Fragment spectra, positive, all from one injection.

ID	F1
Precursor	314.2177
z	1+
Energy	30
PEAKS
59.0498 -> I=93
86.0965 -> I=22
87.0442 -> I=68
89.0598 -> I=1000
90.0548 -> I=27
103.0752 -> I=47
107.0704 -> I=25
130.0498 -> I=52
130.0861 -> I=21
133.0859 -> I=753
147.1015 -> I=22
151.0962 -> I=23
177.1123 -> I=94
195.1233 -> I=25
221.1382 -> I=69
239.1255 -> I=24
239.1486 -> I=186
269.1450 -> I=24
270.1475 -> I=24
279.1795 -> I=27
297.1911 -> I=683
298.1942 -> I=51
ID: Ion C13H32NO7+, likely [M+NH4]+ of C13H28O7; structure open. Likely class: Organooxygen compounds. Confidence 0.98. RT = 5.6 min.
Structure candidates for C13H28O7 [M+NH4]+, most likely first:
hexaethylene glycol monomethyl ether, COCCOCCOCCOCCOCCOCCO, p=30%
OCCCOCCOCCOCCOCCOCCO, p=25%
CC(O)COCCOCCOCCOCCOCCO, p=7%
none of these, p=38%

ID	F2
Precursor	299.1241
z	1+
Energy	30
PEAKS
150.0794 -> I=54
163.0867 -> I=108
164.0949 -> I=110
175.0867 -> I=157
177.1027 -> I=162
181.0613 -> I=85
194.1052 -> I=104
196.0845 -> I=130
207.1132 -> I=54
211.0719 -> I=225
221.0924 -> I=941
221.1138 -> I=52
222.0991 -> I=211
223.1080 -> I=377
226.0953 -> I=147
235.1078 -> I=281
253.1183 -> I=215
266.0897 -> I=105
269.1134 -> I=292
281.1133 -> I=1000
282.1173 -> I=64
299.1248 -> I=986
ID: Best ion formula, uncertain: C13H19N2O6+. Confidence 0.89. RT = 5.9 min

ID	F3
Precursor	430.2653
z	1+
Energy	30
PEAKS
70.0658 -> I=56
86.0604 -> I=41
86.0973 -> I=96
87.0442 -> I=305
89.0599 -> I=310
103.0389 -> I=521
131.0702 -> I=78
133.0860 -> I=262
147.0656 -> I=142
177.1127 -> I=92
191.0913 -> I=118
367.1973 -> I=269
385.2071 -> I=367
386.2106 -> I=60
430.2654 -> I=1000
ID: Ion C18H40NO10+, likely [M+NH4]+ of C18H36O10; structure open. Confidence 0.92. RT = 5.8 min.
Structure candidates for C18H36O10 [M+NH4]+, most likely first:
CCOC(=O)COCCOCCOCCOCCOCCOCCOCCO, p=35%
COC(=O)CCOCCOCCOCCOCCOCCOCCOCCO, p=13%
none of these, p=52%

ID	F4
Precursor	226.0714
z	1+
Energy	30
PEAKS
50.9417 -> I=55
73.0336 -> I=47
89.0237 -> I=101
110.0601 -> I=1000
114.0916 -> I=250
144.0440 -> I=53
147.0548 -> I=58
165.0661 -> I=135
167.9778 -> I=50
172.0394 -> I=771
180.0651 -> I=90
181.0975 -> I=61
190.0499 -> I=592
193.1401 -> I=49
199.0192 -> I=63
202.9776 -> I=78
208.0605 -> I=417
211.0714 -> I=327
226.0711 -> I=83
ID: Ion C10H12NO5+, likely [M+H]+ of C10H11NO5; structure open. Confidence 0.97. RT = 5.8 min.
Structure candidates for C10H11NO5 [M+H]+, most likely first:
O=C(O)CC(O)C(=O)Nc1ccccc1O (in silico), p=18%
none of these, p=82%

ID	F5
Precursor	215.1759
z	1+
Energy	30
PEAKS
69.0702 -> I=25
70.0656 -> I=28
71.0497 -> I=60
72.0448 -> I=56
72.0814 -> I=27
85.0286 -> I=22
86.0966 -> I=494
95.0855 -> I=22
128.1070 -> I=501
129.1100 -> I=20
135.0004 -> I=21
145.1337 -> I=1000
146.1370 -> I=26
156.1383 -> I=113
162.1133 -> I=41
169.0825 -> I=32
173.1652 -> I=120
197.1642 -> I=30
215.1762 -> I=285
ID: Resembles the [M+H]+ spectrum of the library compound (CCC(=O)NCCCCCNC(C)=O, m/z 201.1598); the precursor differs by +CH2. (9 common, 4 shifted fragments) Ion C11H23N2O2+, neutral C11H22N2O2. Likely change: one more CH2 (methylated form or homolog). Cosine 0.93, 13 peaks. RT = 5.9 min

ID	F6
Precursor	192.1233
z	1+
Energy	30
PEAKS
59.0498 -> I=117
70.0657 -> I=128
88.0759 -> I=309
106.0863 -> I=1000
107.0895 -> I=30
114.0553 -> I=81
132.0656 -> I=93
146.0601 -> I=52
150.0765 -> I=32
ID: Ion C8H18NO4+, likely [M+H]+ of C8H17NO4; structure open. Confidence 0.93. RT = 5.6 min

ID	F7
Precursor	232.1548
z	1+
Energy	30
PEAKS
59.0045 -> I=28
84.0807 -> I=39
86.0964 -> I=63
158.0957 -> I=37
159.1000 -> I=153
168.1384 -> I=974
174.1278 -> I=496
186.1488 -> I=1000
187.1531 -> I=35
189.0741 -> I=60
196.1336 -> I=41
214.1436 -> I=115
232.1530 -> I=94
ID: The ion is C11H22NO4+. Likely class: Carboxylic acids and derivatives. Confidence 1.00. RT = 5.8 min

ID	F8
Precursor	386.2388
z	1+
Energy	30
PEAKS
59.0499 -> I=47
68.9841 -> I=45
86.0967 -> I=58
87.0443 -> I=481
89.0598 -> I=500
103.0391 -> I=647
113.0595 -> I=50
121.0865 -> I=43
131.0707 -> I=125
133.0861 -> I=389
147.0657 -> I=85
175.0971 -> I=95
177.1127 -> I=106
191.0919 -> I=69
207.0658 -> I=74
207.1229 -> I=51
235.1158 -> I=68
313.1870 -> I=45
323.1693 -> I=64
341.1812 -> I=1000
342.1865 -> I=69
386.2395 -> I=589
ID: Ion C16H36NO9+, likely [M+NH4]+ of C16H32O9; structure open. Confidence 0.95. RT = 5.6 min.
Structure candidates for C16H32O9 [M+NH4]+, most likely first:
CCOC(=O)COCCOCCOCCOCCOCCOCCO, p=14%
none of these, p=86%

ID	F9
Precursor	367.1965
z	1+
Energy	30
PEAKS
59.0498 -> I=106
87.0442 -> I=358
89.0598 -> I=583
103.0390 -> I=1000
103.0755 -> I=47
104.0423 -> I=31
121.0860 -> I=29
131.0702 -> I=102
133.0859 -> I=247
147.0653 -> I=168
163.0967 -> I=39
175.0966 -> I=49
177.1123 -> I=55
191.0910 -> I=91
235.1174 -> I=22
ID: Ion C16H31O9+, likely [M+H]+ of C16H30O9; structure open. Confidence 0.93. RT = 5.8 min.
Structure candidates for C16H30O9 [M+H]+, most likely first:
O=C1COCCOCCOCCOCCOCCOCCOCCO1 (in silico), p=17%
none of these, p=83%

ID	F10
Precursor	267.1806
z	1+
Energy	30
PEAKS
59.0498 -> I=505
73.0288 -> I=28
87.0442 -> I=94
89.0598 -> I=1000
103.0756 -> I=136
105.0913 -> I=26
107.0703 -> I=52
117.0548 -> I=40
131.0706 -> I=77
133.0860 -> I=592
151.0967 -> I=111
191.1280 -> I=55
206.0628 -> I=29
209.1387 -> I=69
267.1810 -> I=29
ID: Ion C12H27O6+, likely [M+H]+ of C12H26O6; structure open. Likely class: Organooxygen compounds. Confidence 0.98. RT = 6.0 min.
Structure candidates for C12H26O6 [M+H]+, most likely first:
CC(O)COCCOCCOCCOCC(C)O, p=8%
CC(CO)OCCOCCOCCOC(C)CO, p=5%
OCCCOCCOCCOCCOCCCO, p=5%
CC(CO)OCC(C)OCCOCCOCCO (in silico), p=4%
CC(O)COC(C)COCCOCCOCCO (in silico), p=3%
none of these, p=75%

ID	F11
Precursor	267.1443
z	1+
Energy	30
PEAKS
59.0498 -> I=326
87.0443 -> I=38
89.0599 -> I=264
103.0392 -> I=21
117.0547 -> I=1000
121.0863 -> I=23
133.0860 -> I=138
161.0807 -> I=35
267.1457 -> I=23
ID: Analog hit: 2,5,8,11,14-Pentaoxahexadecan-16-ol | COCCOCCOCCOCCOCCO | [M+H]+ | delta +13.9793 | +O -H2. 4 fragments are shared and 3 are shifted. Formula C11H22O7, [M+H]+. Most simply CH2 oxidized to a carbonyl, position undetermined. The scaffold is a hypothesis. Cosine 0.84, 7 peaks. RT = 5.7 min

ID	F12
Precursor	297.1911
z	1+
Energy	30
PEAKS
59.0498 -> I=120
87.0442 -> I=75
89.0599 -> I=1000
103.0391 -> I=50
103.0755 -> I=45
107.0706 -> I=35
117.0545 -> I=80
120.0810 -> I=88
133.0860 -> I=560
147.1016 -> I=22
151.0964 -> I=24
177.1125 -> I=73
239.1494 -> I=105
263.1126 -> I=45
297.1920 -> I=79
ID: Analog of Tetraethyleneglycol monobutyl ether (CCCCOCCOCCOCCOCCO); mass difference +46.0055, +CH2O2. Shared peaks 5, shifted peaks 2. That gives C13H28O7 ([M+H]+). Treat the relationship as a lead only. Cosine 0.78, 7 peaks. RT = 5.6 min

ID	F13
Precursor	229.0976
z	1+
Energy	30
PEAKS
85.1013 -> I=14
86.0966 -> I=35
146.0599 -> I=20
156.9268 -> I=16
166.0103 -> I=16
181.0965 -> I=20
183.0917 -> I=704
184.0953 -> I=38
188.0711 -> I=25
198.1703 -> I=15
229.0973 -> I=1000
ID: Best ion formula, uncertain: C13H13N2O2+. Confidence 0.76. RT = 5.8 min.
Structure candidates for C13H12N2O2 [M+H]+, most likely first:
CC1=NC(C(=O)O)Cc2c1[nH]c1ccccc21, p=32%
none of these, p=68%

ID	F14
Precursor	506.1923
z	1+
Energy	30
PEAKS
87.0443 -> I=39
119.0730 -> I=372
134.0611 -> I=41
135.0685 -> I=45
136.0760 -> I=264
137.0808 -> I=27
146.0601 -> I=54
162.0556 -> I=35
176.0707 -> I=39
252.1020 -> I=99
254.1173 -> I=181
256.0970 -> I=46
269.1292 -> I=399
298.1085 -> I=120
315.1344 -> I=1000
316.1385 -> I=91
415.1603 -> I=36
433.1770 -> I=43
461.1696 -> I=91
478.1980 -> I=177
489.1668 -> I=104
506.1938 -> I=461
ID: Ion C27H28N3O7+, likely [M+H]+ of C27H27N3O7; structure open. Likely class: Carboxylic acids and derivatives. Confidence 0.97. RT = 5.9 min.
Structure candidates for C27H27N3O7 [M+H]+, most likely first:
NC1Cc2ccc(O)c(c2)Oc2ccc(cc2)CC(C(=O)O)NC(=O)C(Cc2ccc(O)cc2)NC1=O (in silico), p=14%
NC1Cc2ccc(cc2)Oc2cc(ccc2O)CC(C(=O)O)N=C(O)C(Cc2ccc(O)cc2)N=C1O (in silico), p=3%
none of these, p=83%

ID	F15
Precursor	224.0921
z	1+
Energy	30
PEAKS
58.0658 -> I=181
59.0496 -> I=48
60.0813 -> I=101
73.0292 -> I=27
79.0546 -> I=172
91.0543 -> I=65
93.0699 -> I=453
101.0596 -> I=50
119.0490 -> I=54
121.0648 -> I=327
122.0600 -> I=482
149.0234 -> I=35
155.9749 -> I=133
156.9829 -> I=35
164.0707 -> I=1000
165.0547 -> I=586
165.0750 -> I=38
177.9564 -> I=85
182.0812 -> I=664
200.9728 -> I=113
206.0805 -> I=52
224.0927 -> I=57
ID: The ion is C11H14NO4+. Confidence 0.97. RT = 5.9 min

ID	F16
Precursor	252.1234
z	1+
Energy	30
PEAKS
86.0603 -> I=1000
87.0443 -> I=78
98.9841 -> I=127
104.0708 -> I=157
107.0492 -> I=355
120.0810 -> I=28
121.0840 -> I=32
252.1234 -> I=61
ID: Ion C13H18NO4+, likely [M+H]+ of C13H17NO4; structure open. Likely class: Carboxylic acids and derivatives. Confidence 0.97. RT = 5.8 min.
Structure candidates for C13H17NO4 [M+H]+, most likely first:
O=C(O)CCCNC(=O)CCc1ccc(O)cc1 (in silico), p=21%
none of these, p=79%

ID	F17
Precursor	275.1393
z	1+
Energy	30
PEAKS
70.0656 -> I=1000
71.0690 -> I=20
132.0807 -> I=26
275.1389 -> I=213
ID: Ion C15H19N2O3+, likely [M+H]+ of C15H18N2O3; structure open. Likely class: Carboxylic acids and derivatives. Confidence 0.99. RT = 6.0 min.
Structure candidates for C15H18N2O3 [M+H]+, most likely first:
O=C(O)C1Cc2ccccc2CN1C(=O)C1CCCN1, p=15%
none of these, p=85%

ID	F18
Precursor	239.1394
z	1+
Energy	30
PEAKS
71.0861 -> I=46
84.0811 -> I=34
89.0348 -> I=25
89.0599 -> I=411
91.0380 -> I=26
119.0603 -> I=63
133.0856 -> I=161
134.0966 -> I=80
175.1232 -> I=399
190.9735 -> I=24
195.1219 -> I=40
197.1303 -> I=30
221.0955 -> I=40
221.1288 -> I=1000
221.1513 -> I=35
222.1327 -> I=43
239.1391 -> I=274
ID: Ion C12H19N2O3+, likely [M+H]+ of C12H18N2O3; structure open. Likely class: Carboxylic acids and derivatives. Confidence 0.91. RT = 5.9 min

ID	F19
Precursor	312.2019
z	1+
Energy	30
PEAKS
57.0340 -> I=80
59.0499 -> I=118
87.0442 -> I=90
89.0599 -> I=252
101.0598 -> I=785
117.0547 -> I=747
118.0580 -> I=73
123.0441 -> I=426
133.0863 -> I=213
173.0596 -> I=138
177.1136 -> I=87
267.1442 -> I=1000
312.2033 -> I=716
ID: Ion C13H30NO7+, likely [M+NH4]+ of C13H26O7; structure open. Confidence 0.94. RT = 5.6 min.
Structure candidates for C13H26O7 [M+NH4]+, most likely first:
CCOC(=O)CCOCCOCCOCCOCCO, p=13%
CC(=O)COCCOCCOCCOCCOCCO, p=13%
CCC(=O)OCCOCCOCCOCCOCCO (in silico), p=9%
OCCOCCOCCOCCOCCOCC1CO1, p=7%
O=CCCOCCOCCOCCOCCOCCO (in silico), p=3%
none of these, p=55%

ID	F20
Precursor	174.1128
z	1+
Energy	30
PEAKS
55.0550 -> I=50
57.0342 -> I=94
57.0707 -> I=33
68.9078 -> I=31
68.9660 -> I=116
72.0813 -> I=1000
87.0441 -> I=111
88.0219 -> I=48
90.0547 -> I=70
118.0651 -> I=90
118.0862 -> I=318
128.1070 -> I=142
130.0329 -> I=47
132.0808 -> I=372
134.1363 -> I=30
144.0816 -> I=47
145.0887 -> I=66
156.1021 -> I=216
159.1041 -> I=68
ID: Ion C8H16NO3+, likely [M+H]+ of C8H15NO3; structure open. Likely class: Carboxylic acids and derivatives. Confidence 0.92. RT = 5.9 min

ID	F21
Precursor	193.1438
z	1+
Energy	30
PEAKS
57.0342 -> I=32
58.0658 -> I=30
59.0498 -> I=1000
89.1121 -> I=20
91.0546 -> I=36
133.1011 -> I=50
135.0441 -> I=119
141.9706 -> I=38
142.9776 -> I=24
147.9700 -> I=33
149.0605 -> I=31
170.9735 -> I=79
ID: Ion C9H21O4+, likely [M+H]+ of C9H20O4; structure open. Likely class: Organooxygen compounds. Confidence 0.97. RT = 5.9 min.
Structure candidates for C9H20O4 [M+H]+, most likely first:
2-[2-(2-hydroxypropoxy)propoxy]propan-1-ol, CC(O)COC(C)COC(C)CO, p=34%
3-[3-(3-hydroxypropoxy)propoxy]propan-1-ol, OCCCOCCCOCCCO, p=28%
1-[2-(2-hydroxypropoxy)propoxy]propan-2-ol, CC(O)COCC(C)OCC(C)O, p=5%
none of these, p=33%

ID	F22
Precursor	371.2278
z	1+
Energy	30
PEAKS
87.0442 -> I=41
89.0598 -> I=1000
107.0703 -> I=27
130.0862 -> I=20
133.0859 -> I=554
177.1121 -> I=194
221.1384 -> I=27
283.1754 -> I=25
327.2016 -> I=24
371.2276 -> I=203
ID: The ion is C16H35O9+. Likely class: Organooxygen compounds. Confidence 0.99. RT = 5.9 min

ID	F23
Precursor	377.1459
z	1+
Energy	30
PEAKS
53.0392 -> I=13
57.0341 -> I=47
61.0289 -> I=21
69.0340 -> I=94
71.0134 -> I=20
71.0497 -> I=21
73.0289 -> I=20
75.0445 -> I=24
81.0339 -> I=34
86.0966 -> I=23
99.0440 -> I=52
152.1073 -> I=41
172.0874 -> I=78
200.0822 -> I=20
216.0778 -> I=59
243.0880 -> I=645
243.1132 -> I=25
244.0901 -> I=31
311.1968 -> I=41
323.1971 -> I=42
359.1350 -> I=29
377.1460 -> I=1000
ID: Level 2: Riboflavin | C17H20N4O6 | [M+H]+ | Cc1cc2nc3c(O)nc(=O)nc-3n(CC(O)C(O)C(O)CO)c2cc1C. Belongs to Pteridines and derivatives. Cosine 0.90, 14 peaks. RT = 5.8 min

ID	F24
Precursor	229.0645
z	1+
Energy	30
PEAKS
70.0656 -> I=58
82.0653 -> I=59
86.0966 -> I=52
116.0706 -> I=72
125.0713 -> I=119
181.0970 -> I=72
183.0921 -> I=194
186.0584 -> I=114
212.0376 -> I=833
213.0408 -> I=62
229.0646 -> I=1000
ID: The ion is C9H13N2O3S+. Likely class: Carboxylic acids and derivatives. Confidence 0.99. RT = 5.6 min

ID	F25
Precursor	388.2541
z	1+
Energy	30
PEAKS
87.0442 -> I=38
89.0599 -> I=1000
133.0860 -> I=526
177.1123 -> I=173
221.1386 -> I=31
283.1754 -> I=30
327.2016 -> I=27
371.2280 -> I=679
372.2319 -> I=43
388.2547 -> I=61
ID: Best structure, with high confidence: Octaethylene glycol, OCCOCCOCCOCCOCCOCCOCCOCCO (C16H34O9, [M+NH4]+). Likely class: Organooxygen compounds. Confidence 0.92. RT = 5.9 min.
Structure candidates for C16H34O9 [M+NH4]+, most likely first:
Octaethylene glycol, OCCOCCOCCOCCOCCOCCOCCOCCO, p=92%
none of these, p=8%

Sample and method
Mass spectrometer: Thermo Scientific Q Exactive Plus
